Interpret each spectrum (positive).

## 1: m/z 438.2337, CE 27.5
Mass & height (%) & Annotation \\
53.040 & 4 & C4H5+ \\
69.034 & 7 & C4H5O+ \\
69.071 & 5 & C5H9+ \\
71.086 & 42 & C5H11+ \\
81.034 & 15 & C5H5O+ \\
81.071 & 5 & C6H9+ \\
85.029 & 17 & C4H5O2+ \\
87.008 & 6 & C3H3O3+ \\
97.029 & 9 & C5H5O2+ \\
99.081 & 100 & C6H11O+ \\
105.019 & 9 & C3H5O4+ \\
105.070 & 6 & C8H9+ \\
109.029 & 47 & C6H5O2+ \\
127.039 & 13 & C6H7O3+ \\
129.128 & 17 & C8H17O+ \\
145.049 & 6 & C6H9O4+ \\
155.086 & 6 & C12H11+ \\
173.154 & 78 & C10H21O2+ \\
Identity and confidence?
Ion C19H36NO10+, likely [M+NH4]+ of C19H32O10; structure open. Confidence 0.96.

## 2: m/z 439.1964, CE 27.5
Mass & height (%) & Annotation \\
69.034 & 6 & C4H5O+ \\
79.055 & 5 & C6H7+ \\
81.071 & 5 & C6H9+ \\
91.055 & 5 & C7H7+ \\
93.070 & 5 & C7H9+ \\
105.070 & 8 & C8H9+ \\
107.086 & 19 & C8H11+ \\
109.029 & 8 & C6H5O2+ \\
109.102 & 8 & C8H13+ \\
121.101 & 11 & C9H13+ \\
127.039 & 5 & C6H7O3+ \\
133.101 & 100 & C10H13+ \\
135.081 & 6 & C9H11O+ \\
137.096 & 50 & C9H13O+ \\
149.096 & 5 & C10H13O+ \\
149.133 & 7 & C11H17+ \\
173.132 & 5 & C13H17+ \\
191.143 & 43 & C13H19O+ \\
Best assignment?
Composition C22H31O9+; not identified further. Confidence 0.94.

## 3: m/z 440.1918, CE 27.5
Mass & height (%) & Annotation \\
124.076 & 8 & C7H10NO+ \\
137.060 & 100 & C8H9O2+ \\
142.086 & 8 & C7H12NO2+ \\
193.050 & 12 & C10H9O4+ \\
260.129 & 4 & C15H18NO3+ (C6H12O6 lost) \\
278.139 & 67 & C15H20NO4+ (C6H10O5 lost) \\
What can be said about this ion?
Ion formula probably C21H30NO9+. Confidence 0.78.

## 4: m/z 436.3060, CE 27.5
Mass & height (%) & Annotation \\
55.055 & 47 & C4H7+ \\
56.966 & 68 &  \\
67.055 & 54 & C5H7+ \\
79.055 & 42 & C6H7+ \\
81.071 & 69 & C6H9+ \\
93.070 & 51 & C7H9+ \\
95.086 & 100 & C7H11+ \\
105.070 & 46 & C8H9+ \\
107.086 & 84 & C8H11+ \\
109.102 & 71 & C8H13+ \\
119.086 & 92 & C9H11+ \\
133.101 & 56 & C10H13+ \\
147.117 & 44 & C11H15+ \\
175.028 & 67 &  \\
193.038 & 47 &  \\
301.215 & 71 &  \\
319.225 & 74 &  \\
338.277 & 49 &  \\
Best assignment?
Ion C25H42NO5+, likely [M+NH4]+ of C25H38O5; structure open. Confidence 0.97.

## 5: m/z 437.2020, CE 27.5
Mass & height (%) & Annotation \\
69.034 & 12 & C4H5O+ \\
71.050 & 19 & C4H7O+ \\
81.034 & 10 & C5H5O+ \\
81.071 & 23 & C6H9+ \\
85.029 & 25 & C4H5O2+ \\
93.070 & 14 & C7H9+ \\
97.029 & 10 & C5H5O2+ \\
107.086 & 14 & C8H11+ \\
127.039 & 20 & C6H7O3+ \\
128.062 & 13 & C10H8+• \\
135.117 & 21 & C10H15+ \\
141.127 & 36 & C9H17O+ \\
143.086 & 36 & C11H11+ \\
153.127 & 63 & C10H17O+ \\
171.081 & 13 & C12H11O+ \\
171.138 & 100 & C10H19O2+ \\
189.148 & 10 & C10H21O3+ \\
375.105 & 10 &  \\
What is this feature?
Ion formula probably C19H33O11+. Confidence 0.71.

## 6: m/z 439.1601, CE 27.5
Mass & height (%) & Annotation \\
53.039 & 6 & C4H5+ \\
67.055 & 5 & C5H7+ \\
70.066 & 8 &  \\
81.071 & 5 & C6H9+ \\
91.055 & 5 & C7H7+ \\
95.050 & 58 & C6H7O+ \\
123.044 & 64 & C7H7O2+ \\
140.047 & 20 & C7H8O3+• \\
145.101 & 7 & C11H13+ \\
147.044 & 5 & C9H7O2+ \\
151.039 & 28 & C8H7O3+ \\
155.070 & 39 & C8H11O3+ \\
163.039 & 5 & C9H7O3+ \\
167.070 & 16 & C9H11O3+ \\
177.055 & 5 & C10H9O3+ \\
183.065 & 100 & C9H11O4+ \\
195.065 & 7 & C10H11O4+ \\
225.076 & 12 & C11H13O5+ \\
Best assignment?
Ion C21H27O10+, likely [M+H]+ of C21H26O10; structure open. Confidence 0.95.
Candidates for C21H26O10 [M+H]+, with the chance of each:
  COc1cc(C(O)C(CO)Oc2c(OC)cc(C(=O)CO)cc2OC)cc(OC)c1O (in silico): 0.19
  other: 0.81

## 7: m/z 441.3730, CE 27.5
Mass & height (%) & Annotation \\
69.071 & 31 & C5H9+ from *CC=C(C)C \\
81.071 & 32 & C6H9+ \\
95.086 & 60 & C7H11+ \\
105.070 & 27 & C8H9+ \\
107.086 & 53 & C8H11+ \\
109.029 & 26 &  \\
109.102 & 40 & C8H13+ \\
119.086 & 52 & C9H11+ \\
121.101 & 39 & C9H13+ \\
133.101 & 37 & C10H13+ \\
135.117 & 35 & C10H15+ \\
147.117 & 27 & C11H15+ \\
189.164 & 48 & C14H21+ \\
201.164 & 26 & C15H21+ \\
203.179 & 38 & C15H23+ \\
243.210 & 27 & C18H27+ (C12H22O2 lost) \\
423.363 & 100 & C30H47O+ (H2O lost) \\
441.374 & 98 & C30H49O2+ precursor \\
Annotation?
[M+H-2H2O]+, C30H52O4, CC1(C)C(O)CCC2(C)C1C(O)CC1(C)C2CC(O)C2C(C(C)(O)CCC=C(C)C)CCC21C, Protopanaxatriol [level 2].

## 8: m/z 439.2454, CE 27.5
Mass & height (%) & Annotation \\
67.055 & 1 & C5H7+ \\
69.071 & 1 & C5H9+ \\
81.070 & 2 & C6H9+ \\
91.055 & 1 &  \\
93.070 & 1 &  \\
95.086 & 1 & C7H11+ \\
105.070 & 1 &  \\
107.086 & 1 & C8H11+ \\
121.102 & 1 & C9H13+ \\
139.036 & 7 & C5H8NaO3+ \\
147.117 & 1 &  \\
323.198 & 22 & C20H28NaO2+ (C5H8O3 lost) \\
324.202 & 1 &  \\
339.193 & 4 & C20H28NaO3+ (C5H8O2 lost) \\
341.208 & 4 &  \\
364.225 & 3 & C21H32O5+• \\
439.245 & 100 & C25H36NaO5+ precursor \\
Annotation?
Ion C25H36NaO5+, likely [M+Na]+ of C25H36O5; structure open. Confidence 0.96.

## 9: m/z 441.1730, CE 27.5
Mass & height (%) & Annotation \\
163.040 & 1 &  \\
193.121 & 2 & C10H18NaO2+ \\
227.053 & 2 & C8H12NaO6+ \\
337.162 & 1 &  \\
355.172 & 7 & C16H28NaO7+ (C3H2O3 lost) \\
373.172 & 1 &  \\
379.172 & 1 & C18H28NaO7+ (CH2O3 lost) \\
397.183 & 21 & C18H30NaO8+ (CO2 lost) \\
423.163 & 1 &  \\
441.173 & 100 & C19H30NaO10+ precursor \\
Which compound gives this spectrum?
Ion C19H30NaO10+, likely [M+Na]+ of C19H30O10; structure open. Confidence 0.96.

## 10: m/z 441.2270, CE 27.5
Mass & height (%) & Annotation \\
53.040 & 7 & C4H5+ \\
81.034 & 31 & C5H5O+ \\
109.029 & 100 & C6H5O2+ \\
111.044 & 5 & C6H7O2+ \\
133.065 & 3 &  \\
Which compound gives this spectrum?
Level 4: C26H33O6+.

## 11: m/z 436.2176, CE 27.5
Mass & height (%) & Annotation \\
55.055 & 20 & C4H7+ \\
69.034 & 14 & C4H5O+ \\
71.050 & 9 & C4H7O+ \\
81.034 & 7 & C5H5O+ \\
83.086 & 100 & C6H11+ \\
85.029 & 37 & C4H5O2+ \\
87.008 & 18 & C3H3O3+ \\
93.070 & 8 & C7H9+ \\
97.029 & 17 & C5H5O2+ \\
105.019 & 58 & C3H5O4+ \\
107.086 & 7 & C8H11+ \\
109.029 & 8 & C6H5O2+ \\
127.039 & 30 & C6H7O3+ \\
135.117 & 9 & C10H15+ \\
145.050 & 16 & C6H9O4+ \\
153.127 & 7 & C10H17O+ \\
231.050 & 15 & C9H11O7+ \\
249.061 & 23 & C9H13O8+ (C10H21NO2 lost) \\
Identity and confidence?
Ion C19H34NO10+, likely [M+NH4]+ of C19H30O10; structure open. Confidence 0.99.
Candidates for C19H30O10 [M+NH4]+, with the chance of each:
  CC(C)C1=C(OC2OC(COC(=O)CC(=O)O)C(O)C(O)C2O)CC(C)(O)CC1: 0.15
  CC(C)C1=CC(OC2OC(COC(=O)CC(=O)O)C(O)C(O)C2O)C(C)(O)CC1: 0.15
  other: 0.70

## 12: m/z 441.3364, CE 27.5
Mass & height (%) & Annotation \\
55.055 & 35 & C4H7+ \\
57.071 & 15 & C4H9+ \\
67.055 & 8 & C5H7+ \\
69.071 & 37 & C5H9+ \\
81.071 & 24 & C6H9+ \\
83.086 & 100 & C6H11+ \\
93.070 & 12 & C7H9+ \\
95.086 & 19 & C7H11+ \\
97.102 & 16 & C7H13+ \\
105.070 & 9 & C8H9+ \\
107.086 & 20 & C8H11+ \\
109.102 & 13 & C8H13+ \\
119.086 & 8 & C9H11+ \\
121.101 & 8 & C9H13+ \\
131.085 & 8 & C10H11+ \\
139.148 & 11 & C10H19+ \\
423.322 & 18 &  \\
441.332 & 26 &  \\
Identity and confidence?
Composition C29H45O3+; not identified further. Confidence 0.99.

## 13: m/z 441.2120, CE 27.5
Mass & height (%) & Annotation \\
69.034 & 11 & C4H5O+ \\
85.029 & 17 & C4H5O2+ \\
95.086 & 16 & C7H11+ \\
97.029 & 11 & C5H5O2+ \\
105.070 & 11 & C8H9+ \\
107.086 & 16 & C8H11+ \\
109.029 & 10 & C6H5O2+ \\
109.102 & 9 & C8H13+ \\
119.086 & 34 & C9H11+ \\
121.101 & 26 & C9H13+ \\
127.039 & 12 & C6H7O3+ \\
133.101 & 34 & C10H13+ \\
147.117 & 11 & C11H15+ \\
175.148 & 100 & C13H19+ \\
177.164 & 24 & C13H21+ \\
193.159 & 10 & C13H21O+ \\
205.159 & 21 & C14H21O+ \\
441.213 & 10 & C22H33O9+ precursor \\
Identity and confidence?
Composition C22H33O9+; not identified further. Confidence 0.97.

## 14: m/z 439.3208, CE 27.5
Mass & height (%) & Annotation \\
81.071 & 33 & C6H9+ \\
93.070 & 38 & C7H9+ \\
95.086 & 68 & C7H11+ \\
105.070 & 47 & C8H9+ \\
107.086 & 57 & C8H11+ \\
119.086 & 60 & C9H11+ \\
121.101 & 38 & C9H13+ \\
133.101 & 47 & C10H13+ \\
145.101 & 34 & C11H13+ \\
161.133 & 39 & C12H17+ \\
163.148 & 37 & C12H19+ \\
175.148 & 35 & C13H19+ \\
187.148 & 52 & C14H19+ \\
189.128 & 33 &  \\
189.164 & 35 & C14H21+ \\
203.180 & 100 &  \\
393.315 & 68 & C28H41O+ (CH2O2 lost) \\
439.320 & 76 & C29H43O3+ precursor \\
Annotation?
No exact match. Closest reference: enoxolone, CC1(C(=O)O)CCC2(C)CCC3(C)C(=CC(=O)C4C5(C)CCC(O)C(C)(C)C5CCC43C)C2C1 ([M+H-H2O]+ 453.3363), shifted by -14.0157 (-CH2). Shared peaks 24, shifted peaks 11. Ion formula C29H43O3+. The scaffold is a hypothesis.

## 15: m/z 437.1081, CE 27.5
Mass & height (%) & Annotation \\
95.050 & 3 &  \\
103.055 & 37 & C8H7+ \\
121.029 & 8 & C7H5O2+ \\
131.049 & 100 & C9H7O+ \\
185.044 & 6 & C8H9O5+ \\
Identity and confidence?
Ion C20H21O11+, likely [M+H]+ of C20H20O11; structure open. Confidence 0.71.

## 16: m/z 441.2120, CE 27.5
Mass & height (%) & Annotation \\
69.034 & 12 & C4H5O+ \\
69.071 & 11 & C5H9+ \\
85.029 & 17 & C4H5O2+ \\
95.086 & 19 & C7H11+ \\
97.029 & 14 & C5H5O2+ \\
105.071 & 15 & C8H9+ \\
107.086 & 20 & C8H11+ \\
109.029 & 15 & C6H5O2+ \\
109.102 & 11 & C8H13+ \\
119.086 & 38 & C9H11+ \\
121.102 & 28 & C9H13+ \\
127.039 & 13 & C6H7O3+ \\
133.101 & 35 & C10H13+ \\
147.117 & 12 & C11H15+ \\
175.148 & 100 & C13H19+ \\
177.164 & 26 & C13H21+ \\
193.159 & 12 & C13H21O+ \\
205.159 & 22 & C14H21O+ \\
What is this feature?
Composition C22H33O9+; not identified further. Confidence 0.97.

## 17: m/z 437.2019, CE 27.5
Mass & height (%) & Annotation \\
69.034 & 23 & C4H5O+ \\
69.071 & 42 & C5H9+ \\
81.034 & 18 & C5H5O+ \\
81.071 & 39 & C6H9+ \\
85.029 & 57 & C4H5O2+ \\
87.008 & 26 & C3H3O3+ \\
93.070 & 43 & C7H9+ \\
95.086 & 44 & C7H11+ \\
97.029 & 21 & C5H5O2+ \\
105.019 & 33 & C3H5O4+ \\
107.086 & 45 & C8H11+ \\
109.029 & 17 & C6H5O2+ \\
109.102 & 34 & C8H13+ \\
127.039 & 30 & C6H7O3+ \\
135.117 & 91 & C10H15+ \\
153.127 & 100 & C10H17O+ \\
171.138 & 40 & C10H19O2+ \\
189.149 & 44 & C10H21O3+ \\
Identity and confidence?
Ion C19H33O11+, likely [M+H]+ of C19H32O11; structure open. Confidence 0.95.

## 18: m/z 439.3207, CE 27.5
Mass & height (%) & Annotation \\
81.071 & 36 & C6H9+ \\
93.070 & 36 & C7H9+ \\
95.086 & 69 & C7H11+ \\
105.070 & 45 & C8H9+ \\
107.086 & 56 & C8H11+ \\
109.102 & 38 & C8H13+ \\
119.086 & 67 & C9H11+ \\
121.101 & 45 & C9H13+ \\
133.101 & 42 & C10H13+ \\
147.117 & 36 & C11H15+ \\
161.133 & 41 & C12H17+ \\
163.148 & 34 & C12H19+ \\
187.148 & 61 & C14H19+ \\
189.128 & 36 & C13H17O+ \\
189.164 & 41 & C14H21+ \\
203.180 & 100 & C15H23+ \\
393.315 & 69 & C28H41O+ (CH2O2 lost) \\
439.320 & 80 & C29H43O3+ precursor \\
Best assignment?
Composition C29H43O3+; not identified further. Confidence 1.00.

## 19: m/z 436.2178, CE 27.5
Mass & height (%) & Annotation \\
69.034 & 21 & C4H5O+ \\
73.029 & 14 & C3H5O2+ \\
79.055 & 12 & C6H7+ \\
81.034 & 21 & C5H5O+ \\
85.029 & 62 & C4H5O2+ \\
87.008 & 24 &  \\
91.055 & 17 & C7H7+ \\
93.070 & 82 & C7H9+ \\
97.029 & 23 & C5H5O2+ \\
105.019 & 29 &  \\
107.086 & 100 & C8H11+ \\
109.029 & 20 & C6H5O2+ \\
127.039 & 49 & C6H7O3+ \\
135.117 & 67 & C10H15+ \\
145.050 & 29 & C6H9O4+ \\
159.029 & 18 & C6H7O5+ \\
231.050 & 13 & C9H11O7+ \\
304.053 & 37 &  \\
Best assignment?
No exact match. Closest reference: 2-[(2E)-4-hydroxy-3,7-dimethylocta-2,6-dienoxy]-6-(hydroxymethyl)oxane-3,4,5-triol, CC(C)=CCC(O)C(C)=CCOC1OC(CO)C(O)C(O)C1O ([M+NH4]+ 350.2173), shifted by +86.0004 (+C3H2O3). 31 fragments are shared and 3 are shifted. Ion C19H34NO10+, neutral C19H30O10. The scaffold is a hypothesis.

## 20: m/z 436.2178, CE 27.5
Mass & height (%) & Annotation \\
69.034 & 41 & C4H5O+ \\
81.034 & 35 & C5H5O+ \\
81.070 & 33 & C6H9+ \\
85.029 & 80 & C4H5O2+ \\
87.008 & 48 &  \\
93.071 & 42 & C7H9+ \\
97.029 & 64 & C5H5O2+ \\
99.044 & 16 &  \\
105.019 & 54 &  \\
107.086 & 49 & C8H11+ \\
109.029 & 23 & C6H5O2+ \\
127.039 & 64 & C6H7O3+ \\
135.117 & 73 & C10H15+ \\
145.050 & 44 & C6H9O4+ \\
153.127 & 100 & C10H17O+ \\
171.138 & 20 &  \\
231.051 & 17 & C9H11O7+ \\
261.148 & 17 &  \\
Best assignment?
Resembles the [M+NH4]+ spectrum of 2-[(2E)-4-hydroxy-3,7-dimethylocta-2,6-dienoxy]-6-(hydroxymethyl)oxane-3,4,5-triol (CC(C)=CCC(O)C(C)=CCOC1OC(CO)C(O)C(O)C1O, m/z 350.2173); the precursor differs by +C3H2O3. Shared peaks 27, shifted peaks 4. Ion C19H34NO10+, neutral C19H30O10. The scaffold is a hypothesis.

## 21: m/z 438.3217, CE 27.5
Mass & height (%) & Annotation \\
57.071 & 45 & C4H9+ \\
81.071 & 69 & C6H9+ \\
93.070 & 67 & C7H9+ \\
95.086 & 80 & C7H11+ \\
99.081 & 76 & C6H11O+ \\
105.070 & 81 & C8H9+ \\
107.086 & 100 & C8H11+ \\
109.102 & 75 & C8H13+ \\
119.086 & 65 & C9H11+ \\
121.101 & 66 & C9H13+ \\
133.101 & 58 & C10H13+ \\
147.117 & 75 & C11H15+ \\
175.112 & 56 & C12H15O+ \\
177.127 & 44 & C12H17O+ \\
193.122 & 44 & C12H17O2+ \\
211.133 & 56 & C12H19O3+ \\
295.191 & 77 & C17H27O4+ (C8H17NO lost) \\
339.193 & 43 &  \\
What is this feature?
Composition C25H44NO5+; not identified further. Confidence 1.00.

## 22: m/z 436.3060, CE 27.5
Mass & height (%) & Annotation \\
67.055 & 30 & C5H7+ \\
81.071 & 42 & C6H9+ \\
93.070 & 46 & C7H9+ \\
95.086 & 100 & C7H11+ \\
105.070 & 30 & C8H9+ \\
107.086 & 63 & C8H11+ \\
109.102 & 56 & C8H13+ \\
119.086 & 72 & C9H11+ \\
121.102 & 49 & C9H13+ \\
133.101 & 49 & C10H13+ \\
135.117 & 29 & C10H15+ \\
145.101 & 26 & C11H13+ \\
147.117 & 35 & C11H15+ \\
159.117 & 25 & C12H15+ \\
161.133 & 28 & C12H17+ \\
203.179 & 26 & C15H23+ \\
303.232 & 59 & C20H31O2+ (C5H11NO3 lost) \\
317.211 & 48 & C20H29O3+ (C5H13NO2 lost) \\
Annotation?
Ion C25H42NO5+, likely [M+NH4]+ of C25H38O5; structure open. Confidence 0.99.

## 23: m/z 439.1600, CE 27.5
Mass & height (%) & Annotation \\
69.034 & 7 & C4H5O+ \\
81.034 & 6 & C5H5O+ \\
85.029 & 8 & C4H5O2+ \\
91.055 & 13 & C7H7+ \\
97.029 & 5 & C5H5O2+ \\
105.070 & 4 & C8H9+ \\
109.029 & 6 & C6H5O2+ \\
117.070 & 10 & C9H9+ \\
127.039 & 5 & C6H7O3+ \\
145.065 & 6 & C10H9O+ \\
145.101 & 27 & C11H13+ \\
155.085 & 5 & C12H11+ \\
158.073 & 22 & C11H10O+• \\
173.096 & 68 & C12H13O+ \\
191.107 & 100 & C12H15O2+ \\
317.084 & 6 &  \\
353.160 & 12 & C18H25O7+ (C3H2O3 lost) \\
439.164 & 40 & C21H27O10+ precursor \\
Annotation?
Ion formula probably C21H27O10+. Confidence 0.78.

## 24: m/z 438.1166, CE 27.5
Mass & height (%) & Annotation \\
57.034 & 4 &  \\
69.034 & 11 & C4H5O+ \\
85.029 & 20 & C4H5O2+ \\
87.045 & 5 & C4H7O2+ \\
97.029 & 7 & C5H5O2+ \\
115.039 & 4 & C5H7O3+ \\
126.011 & 71 & C6H5ClN+ \\
127.039 & 4 & C6H7O3+ \\
144.021 & 100 & C6H7ClNO+ \\
306.074 & 61 & C12H17ClNO6+ (C5H8O4 lost) \\
Which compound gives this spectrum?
Ion C17H25ClNO10+, likely [M+H]+ of C17H24ClNO10; structure open. Confidence 0.99.
Candidates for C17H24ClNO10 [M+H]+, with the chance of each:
  OC1COC(OCC2OC(OCc3ccc(Cl)nc3)C(O)C(O)C2O)C(O)C1O (in silico): 0.20
  other: 0.80

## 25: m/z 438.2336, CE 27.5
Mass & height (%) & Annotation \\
69.034 & 7 & C4H5O+ \\
69.071 & 4 &  \\
71.086 & 46 & C5H11+ \\
81.034 & 6 & C5H5O+ \\
85.029 & 17 & C4H5O2+ \\
87.008 & 8 & C3H3O3+ \\
97.029 & 8 & C5H5O2+ \\
99.045 & 3 &  \\
99.081 & 100 & C6H11O+ \\
105.019 & 7 & C3H5O4+ \\
109.029 & 10 & C6H5O2+ \\
127.039 & 11 & C6H7O3+ \\
129.128 & 10 & C8H17O+ \\
145.050 & 4 &  \\
159.029 & 3 &  \\
173.154 & 78 & C10H21O2+ \\
What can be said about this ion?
Ion C19H36NO10+, likely [M+NH4]+ of C19H32O10; structure open. Confidence 0.98.

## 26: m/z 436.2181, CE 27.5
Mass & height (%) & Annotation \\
69.034 & 31 & C4H5O+ \\
81.071 & 30 & C6H9+ \\
85.029 & 100 & C4H5O2+ \\
87.008 & 40 & C3H3O3+ \\
93.070 & 26 & C7H9+ \\
95.086 & 29 & C7H11+ \\
97.029 & 34 & C5H5O2+ \\
105.019 & 99 & C3H5O4+ \\
107.086 & 23 & C8H11+ \\
109.029 & 23 & C6H5O2+ \\
109.102 & 89 & C8H13+ \\
127.039 & 68 & C6H7O3+ \\
135.117 & 45 & C10H15+ \\
145.050 & 21 & C6H9O4+ \\
151.039 & 43 & C8H7O3+ \\
153.127 & 61 & C10H17O+ \\
231.050 & 31 & C9H11O7+ \\
249.061 & 31 & C9H13O8+ (C10H21NO2 lost) \\
Best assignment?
Ion C19H34NO10+, likely [M+NH4]+ of C19H30O10; structure open. Confidence 0.94.
Candidates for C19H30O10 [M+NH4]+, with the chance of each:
  CC(C)C1=CC(OC2OC(COC(=O)CC(=O)O)C(O)C(O)C2O)C(C)(O)CC1: 0.10
  CC(C)C1=C(OC2OC(COC(=O)CC(=O)O)C(O)C(O)C2O)CC(C)(O)CC1: 0.04
  other: 0.86

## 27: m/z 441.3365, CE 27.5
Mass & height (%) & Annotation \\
55.055 & 14 & C4H7+ \\
67.055 & 5 & C5H7+ \\
69.071 & 14 & C5H9+ \\
81.070 & 9 & C6H9+ \\
83.086 & 24 & C6H11+ \\
91.055 & 4 & C7H7+ \\
93.070 & 6 & C7H9+ \\
95.086 & 10 & C7H11+ \\
105.070 & 7 & C8H9+ \\
107.086 & 7 & C8H11+ \\
109.102 & 5 & C8H13+ \\
119.086 & 4 & C9H11+ \\
145.101 & 5 & C11H13+ \\
175.076 & 7 & C11H11O2+ \\
275.164 & 6 & C17H23O3+ (C12H22 lost) \\
301.180 & 11 & C19H25O3+ (C10H20 lost) \\
315.234 & 8 & C21H31O2+ (C8H14O lost) \\
441.336 & 100 & C29H45O3+ precursor \\
What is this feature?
Composition C29H45O3+; not identified further. Class: Steroids and steroid derivatives. Confidence 0.93.

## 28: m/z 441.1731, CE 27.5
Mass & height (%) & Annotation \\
71.044 & 1 &  \\
93.070 & 1 &  \\
185.042 & 1 &  \\
193.120 & 3 & C10H18NaO2+ \\
245.063 & 4 & C8H14NaO7+ (C11H16O3 lost) \\
289.053 & 7 & C9H14NaO9+ (C10H16O lost) \\
355.173 & 11 & C16H28NaO7+ (C3H2O3 lost) \\
397.183 & 30 & C18H30NaO8+ (CO2 lost) \\
398.187 & 1 &  \\
441.173 & 100 & C19H30NaO10+ precursor \\
What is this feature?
Ion C19H30NaO10+, likely [M+Na]+ of C19H30O10; structure open. Confidence 0.97.

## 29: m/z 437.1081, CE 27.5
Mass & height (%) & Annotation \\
95.050 & 4 &  \\
103.055 & 36 & C8H7+ \\
121.029 & 6 & C7H5O2+ \\
125.023 & 4 & C6H5O3+ \\
131.049 & 100 & C9H7O+ \\
167.034 & 3 &  \\
185.045 & 7 & C8H9O5+ \\
What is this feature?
Ion C20H21O11+, likely [M+H]+ of C20H20O11; structure open. Confidence 0.71.

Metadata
Study organism: Solidago canadensis
Acquired on: Q Exactive
Project: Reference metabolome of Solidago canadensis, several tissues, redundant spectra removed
